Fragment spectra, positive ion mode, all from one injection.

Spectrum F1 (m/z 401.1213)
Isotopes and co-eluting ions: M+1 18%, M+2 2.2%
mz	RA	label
59.054	0.01
145.048	0.01
171.150	0.01
203.110	0.04
239.068	0.11	C10H16KO4+ loss of C6H10O5
323.346	0.01
401.121	1.00	precursor
Interpretation: Ion C16H26KO9+, likely [M+K]+ of C16H26O9; structure open. Another ion of the same compound would help confirm this. RT = 247 s Collision energy 30.

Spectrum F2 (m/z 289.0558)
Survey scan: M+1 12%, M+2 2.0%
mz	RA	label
85.028	0.05	C4H5O2+
95.013	0.25	C5H3O2+ loss of C6H10O7
113.023	0.30	C5H5O3+ loss of C6H8O6
115.039	0.04	C5H7O3+ loss of C6H6O6
127.039	0.04	C6H7O3+ loss of C5H6O6
141.018	0.43	C6H5O4+ loss of C5H8O5
143.034	0.04	C6H7O4+ loss of C5H6O5
155.034	0.05	C7H7O4+ loss of C4H6O5
163.039	0.06	C9H7O3+ loss of C2H6O6
177.039	0.19	C6H9O6+ loss of C5H4O3
183.029	0.12	C8H7O5+ loss of C3H6O4
197.045	0.04	C9H9O5+ loss of C2H4O4
209.045	0.05	C10H9O5+ loss of CH4O4
225.039	0.04	C10H9O6+ loss of CH2O2 + H2O
243.050	0.11	C10H11O7+ loss of CH2O2
253.034	0.10	C11H9O7+ loss of 2 H2O
271.045	0.22	C11H11O8+ loss of H2O
289.056	1.00	precursor
Interpretation: Ion C11H13O9+, likely [M+H]+ of C11H12O9; structure open. RT = 247 s Collision energy 30.

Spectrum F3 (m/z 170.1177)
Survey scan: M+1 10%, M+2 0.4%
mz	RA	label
55.055	0.30	C4H7+ loss of C5H9NO2
67.054	0.21	C5H7+ loss of C4H9NO2
69.034	0.11	C4H5O+ loss of C5H11NO
79.054	0.25	C6H7+ loss of C3H9NO2
83.086	0.63	C6H11+ loss of C3H5NO2
86.060	0.11	C4H8NO+ loss of C5H8O
93.070	0.17	C7H9+ loss of C2H7NO2
97.101	1.00	C7H13+ loss of C2H3NO2
100.112	0.11	C6H14N+ loss of C3H2O2
107.086	0.83	C8H11+ loss of CH5NO2
109.101	0.11	C8H13+ loss of CH3NO2
124.112	0.42	C8H14N+ loss of CH2O2
125.096	0.98	C8H13O+ loss of CH3NO
135.080	0.44	C9H11O+ loss of H2O + NH3
142.123	0.42	C8H16NO+ loss of CO
152.071	0.12
153.091	0.24	C9H13O2+ loss of NH3
170.118	0.83	precursor
Interpretation: Composition C9H16NO2+; not identified further. RT = 247 s Collision energy 30.

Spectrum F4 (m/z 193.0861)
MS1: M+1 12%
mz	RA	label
103.054	0.01
105.070	0.30	C8H9+ loss of C3H4O3
115.054	0.04
133.065	0.50	C9H9O+ loss of C2H4O2
143.049	0.01
143.061	0.04
161.060	1.00	C10H9O2+ loss of CH4O
193.086	0.13	precursor
Interpretation: Composition C11H13O3+; not identified further. Likely class: Phenols. RT = 247 s Collision energy 30.

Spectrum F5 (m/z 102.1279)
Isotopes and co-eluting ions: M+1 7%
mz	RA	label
56.050	0.02
58.065	0.08	C3H8N+ loss of C3H8
60.045	0.01
72.081	0.03	C4H10N+ loss of C2H6
74.097	0.19	C4H12N+ loss of C2H4
102.128	1.00	precursor
Interpretation: Ion C6H16N+, likely [M+H]+ of C6H15N; structure open. Likely class: Organonitrogen compounds. RT = 248 s Collision energy 30.
Chance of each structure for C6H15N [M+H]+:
Triethylamine, CCN(CC)CC 0.45
something else 0.55

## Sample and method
Organism: Arabidopsis thaliana
MS platform: Thermo Q Exactive HF hybrid Orbitrap
Sample: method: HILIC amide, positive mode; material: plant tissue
Data set: Arabidopsis Nit1 knockout metabolomics
